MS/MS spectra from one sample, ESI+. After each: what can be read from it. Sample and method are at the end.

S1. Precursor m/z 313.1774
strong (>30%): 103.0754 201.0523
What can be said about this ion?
Composition C18H26NaO3+; not identified further. Another ion of the same compound would help confirm this. (p = 0.97). tR 7.1 min.
Peak formulas, by exact mass: 103.0754 C5H11O2+ | 201.0523 C10H10NaO3+ (C8H16 lost)

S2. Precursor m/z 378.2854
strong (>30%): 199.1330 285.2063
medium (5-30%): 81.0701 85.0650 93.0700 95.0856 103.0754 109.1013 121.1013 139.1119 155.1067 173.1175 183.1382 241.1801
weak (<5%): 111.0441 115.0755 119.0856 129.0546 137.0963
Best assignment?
Ion C19H40NO6+, likely [M+NH4]+ of C19H36O6; structure open. (p = 0.91). tR 10.3 min.
Peak formulas, by exact mass: 81.0701 C6H9+ | 85.0650 C5H9O+ | 93.0700 C7H9+ | 95.0856 C7H11+ | 103.0754 C5H11O2+ | 109.1013 C8H13+ | 111.0441 C6H7O2+ | 115.0755 C6H11O2+ | 119.0856 C9H11+ | 121.1013 C9H13+ | 129.0546 C6H9O3+ | 137.0963 C9H13O+ | 139.1119 C9H15O+ | 155.1067 C9H15O2+ | 173.1175 C9H17O3+ | 183.1382 C11H19O2+ (C8H21NO4 lost) | 199.1330 C11H19O3+ (C8H21NO3 lost) | 285.2063 C16H29O4+ (C3H11NO2 lost)

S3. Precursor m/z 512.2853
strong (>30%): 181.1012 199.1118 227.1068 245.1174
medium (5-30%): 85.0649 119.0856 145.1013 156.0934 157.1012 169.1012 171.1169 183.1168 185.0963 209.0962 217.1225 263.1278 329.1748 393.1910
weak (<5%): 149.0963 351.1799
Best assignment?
Ion C26H42NO9+, likely [M+NH4]+ of C26H38O9; structure open. (p = 1.00). tR 10.0 min.
Peak formulas, by exact mass: 85.0649 C5H9O+ | 119.0856 C9H11+ | 145.1013 C11H13+ | 149.0963 C10H13O+ | 157.1012 C12H13+ | 169.1012 C13H13+ | 171.1169 C13H15+ | 181.1012 C14H13+ | 183.1168 C14H15+ | 185.0963 C13H13O+ | 199.1118 C14H15O+ | 209.0962 C15H13O+ | 217.1225 C14H17O2+ | 227.1068 C15H15O2+ | 245.1174 C15H17O3+ | 263.1278 C15H19O4+ | 351.1799 C19H27O6+ (C7H15NO3 lost) | 393.1910 C21H29O7+ (C5H13NO2 lost)

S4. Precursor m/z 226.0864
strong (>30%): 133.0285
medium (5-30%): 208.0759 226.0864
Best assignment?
Ion C14H12NO2+, likely [M+H]+ of C14H11NO2; structure open. (p = 0.97). tR 6.3 min.
Peak formulas, by exact mass: 133.0285 C8H5O2+ (C6H7N lost) | 208.0759 C14H10NO+ (H2O lost) | 226.0864 C14H12NO2+ precursor

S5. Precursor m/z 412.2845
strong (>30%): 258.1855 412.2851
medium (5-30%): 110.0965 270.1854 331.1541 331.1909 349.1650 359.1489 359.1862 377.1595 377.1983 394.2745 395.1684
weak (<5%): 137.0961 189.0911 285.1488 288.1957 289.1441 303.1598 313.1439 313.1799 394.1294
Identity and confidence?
Composition C26H38NO3+; not identified further. (p = 0.97). tR 6.6 min.
Peak formulas, by exact mass: 110.0965 C7H12N+ | 137.0961 C9H13O+ | 189.0911 C12H13O2+ | 258.1855 C17H24NO+ (C9H14O2 lost) | 270.1854 C18H24NO+ (C8H14O2 lost) | 285.1488 C18H21O3+ (C8H17N lost) | 288.1957 C18H26NO2+ (C8H12O lost) | 313.1799 C20H25O3+ (C6H13N lost) | 394.2745 C26H36NO2+ (H2O lost) | 412.2851 C26H38NO3+ precursor

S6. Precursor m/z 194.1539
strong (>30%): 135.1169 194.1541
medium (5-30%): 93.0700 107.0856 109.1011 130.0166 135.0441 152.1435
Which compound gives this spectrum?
Ion C12H20NO+, likely [M+H]+ of C12H19NO; structure open. (p = 0.76). tR 13.1 min.
Peak formulas, by exact mass: 93.0700 C7H9+ (C5H11NO lost) | 107.0856 C8H11+ (C4H9NO lost) | 109.1011 C8H13+ (C4H7NO lost) | 135.1169 C10H15+ (C2H5NO lost) | 152.1435 C10H18N+ (C2H2O lost) | 194.1541 C12H20NO+ precursor

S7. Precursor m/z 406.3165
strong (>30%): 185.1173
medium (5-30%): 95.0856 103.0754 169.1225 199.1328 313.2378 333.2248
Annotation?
Ion C21H44NO6+, likely [M+NH4]+ of C21H40O6; structure open. (p = 0.93). tR 10.9 min.
Peak formulas, by exact mass: 95.0856 C7H11+ | 103.0754 C5H11O2+ | 169.1225 C10H17O2+ | 185.1173 C10H17O3+ | 199.1328 C11H19O3+ | 313.2378 C18H33O4+ (C3H11NO2 lost)

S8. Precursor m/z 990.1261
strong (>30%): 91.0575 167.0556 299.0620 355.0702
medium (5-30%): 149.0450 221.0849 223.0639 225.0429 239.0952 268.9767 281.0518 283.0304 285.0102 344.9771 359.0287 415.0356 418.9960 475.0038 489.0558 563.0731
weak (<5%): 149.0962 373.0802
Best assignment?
Unassigned. tR 12.2 min.

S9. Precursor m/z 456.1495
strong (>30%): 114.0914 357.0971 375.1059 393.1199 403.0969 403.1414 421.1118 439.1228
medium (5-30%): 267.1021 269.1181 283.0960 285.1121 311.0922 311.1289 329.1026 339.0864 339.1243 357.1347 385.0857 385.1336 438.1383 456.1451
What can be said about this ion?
Composition C20H26NO11+; not identified further. (p = 0.91). tR 2.7 min.
Peak formulas, by exact mass: 267.1021 C17H15O3+ (C3H11NO8 lost) | 269.1181 C17H17O3+ (C3H9NO8 lost) | 283.0960 C17H15O4+ (C3H11NO7 lost) | 285.1121 C17H17O4+ (C3H9NO7 lost) | 311.0922 C18H15O5+ (C2H11NO6 lost) | 311.1289 C19H19O4+ (CH7NO7 lost) | 329.1026 C18H17O6+ (C2H9NO5 lost) | 339.0864 C19H15O6+ (CH11NO5 lost) | 357.0971 C19H17O7+ (CH9NO4 lost) | 421.1118 C20H21O10+ (H2O + NH3 lost) | 438.1383 C20H24NO10+ (H2O lost) | 439.1228 C20H23O11+ (NH3 lost) | 456.1451 C20H26NO11+ precursor

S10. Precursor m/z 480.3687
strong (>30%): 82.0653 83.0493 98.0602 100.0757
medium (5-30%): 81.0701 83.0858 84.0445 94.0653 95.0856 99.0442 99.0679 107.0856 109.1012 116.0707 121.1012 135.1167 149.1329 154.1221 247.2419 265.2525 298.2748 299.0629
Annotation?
Ion formula probably C28H50NO5+. Another ion of the same compound would help confirm this. (p = 0.65). tR 11.6 min.
Peak formulas, by exact mass: 81.0701 C6H9+ | 82.0653 C5H8N+ | 83.0493 C5H7O+ | 83.0858 C6H11+ | 84.0445 C4H6NO+ | 94.0653 C6H8N+ | 95.0856 C7H11+ | 98.0602 C5H8NO+ | 99.0442 C5H7O2+ | 100.0757 C5H10NO+ | 107.0856 C8H11+ | 109.1012 C8H13+ | 116.0707 C5H10NO2+ | 121.1012 C9H13+ | 135.1167 C10H15+ | 149.1329 C11H17+ | 154.1221 C9H16NO+ | 247.2419 C18H31+ | 265.2525 C18H33O+ | 298.2748 C18H36NO2+ (C10H14O3 lost)

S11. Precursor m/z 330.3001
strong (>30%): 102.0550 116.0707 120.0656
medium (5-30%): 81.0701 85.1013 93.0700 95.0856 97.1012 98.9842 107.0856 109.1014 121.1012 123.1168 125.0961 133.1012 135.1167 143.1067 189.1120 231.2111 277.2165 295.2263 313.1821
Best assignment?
Composition C19H40NO3+; not identified further. (p = 0.96). tR 9.8 min.
Peak formulas, by exact mass: 81.0701 C6H9+ | 85.1013 C6H13+ | 93.0700 C7H9+ | 95.0856 C7H11+ | 97.1012 C7H13+ | 102.0550 C4H8NO2+ | 107.0856 C8H11+ | 109.1014 C8H13+ | 116.0707 C5H10NO2+ | 120.0656 C4H10NO3+ | 121.1012 C9H13+ | 123.1168 C9H15+ | 125.0961 C8H13O+ | 133.1012 C10H13+ (C9H27NO3 lost) | 135.1167 C10H15+ (C9H25NO3 lost) | 143.1067 C8H15O2+ (C11H25NO lost) | 231.2111 C17H27+ (C2H13NO3 lost)

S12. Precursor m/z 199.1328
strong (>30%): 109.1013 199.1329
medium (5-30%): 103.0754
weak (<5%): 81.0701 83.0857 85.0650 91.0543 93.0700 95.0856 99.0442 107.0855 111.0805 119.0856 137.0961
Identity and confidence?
Level 3: related to FA 9:2, with +C2H4O (+44.0262 Da). Likely C11H18O3, observed as [M+H]+. The link is tentative. tR 9.3 min.
Peak formulas, by exact mass: 81.0701 C6H9+ (C5H10O3 lost) | 83.0857 C6H11+ (C5H8O3 lost) | 85.0650 C5H9O+ (C6H10O2 lost) | 91.0543 C7H7+ (C4H12O3 lost) | 93.0700 C7H9+ (C4H10O3 lost) | 95.0856 C7H11+ (C4H8O3 lost) | 99.0442 C5H7O2+ (C6H12O lost) | 103.0754 C5H11O2+ (C6H8O lost) | 107.0855 C8H11+ (C3H8O3 lost) | 109.1013 C8H13+ (C3H6O3 lost) | 111.0805 C7H11O+ (C4H8O2 lost) | 119.0856 C9H11+ (C2H8O3 lost) | 137.0961 C9H13O+ (C2H6O2 lost) | 199.1329 C11H19O3+ precursor

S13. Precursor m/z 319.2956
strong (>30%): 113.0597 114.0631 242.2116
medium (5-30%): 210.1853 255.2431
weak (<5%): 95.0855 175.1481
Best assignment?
Composition C17H39N2O3+; not identified further. Another ion of the same compound would help confirm this. (p = 0.95). tR 9.4 min.
Peak formulas, by exact mass: 95.0855 C7H11+ | 113.0597 C6H9O2+ | 175.1481 C13H19+ (C4H20N2O3 lost) | 242.2116 C14H28NO2+ (C3H11NO lost) | 255.2431 C15H31N2O+ (C2H8O2 lost)

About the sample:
Source given for the study: environmental samples
Instrument: Q Exactive
Study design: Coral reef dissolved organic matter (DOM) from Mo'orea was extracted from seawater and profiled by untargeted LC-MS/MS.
Material: seawater DOM (PPL extract)
Setting: coral reef, Mo'orea
Method: Q Exactive LC-MS/MS, PPL extract
Title: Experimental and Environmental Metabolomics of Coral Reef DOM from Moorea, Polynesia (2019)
